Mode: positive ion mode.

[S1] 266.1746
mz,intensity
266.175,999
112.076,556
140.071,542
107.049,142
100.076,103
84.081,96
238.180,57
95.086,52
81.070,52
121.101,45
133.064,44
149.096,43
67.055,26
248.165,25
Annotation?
Composition C15H24NO3+; not identified further. tR 222 s.
Assigned peaks: 67.055 C5H7+; 81.070 C6H9+; 84.081 C5H10N+; 95.086 C7H11+; 100.076 C5H10NO+; 107.049 C7H7O+; 112.076 C6H10NO+; 121.101 C9H13+; 133.064 C9H9O+; 140.071 C7H10NO2+; 149.096 C10H13O+; 238.180 C14H24NO2+ (loss of CO); 248.165 C15H22NO2+ (loss of H2O); 266.175 C15H24NO3+ (precursor)

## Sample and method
Organism: Mus musculus
Acquired on: Q Exactive
This injection: time: necropsy; extract: methanol-water (1:1); strain: C57BL/6N; material: stool; sleep: sleep deprivation; latitude and longitude as deposited: 42.06 N, 87.67 W; method: C18 reverse phase, positive mode, Q Exactive; treatment: MV
Dataset: ONR Primary - Stool
Keywords: sleep, GNPS, ONR, Stool, Metabolomics
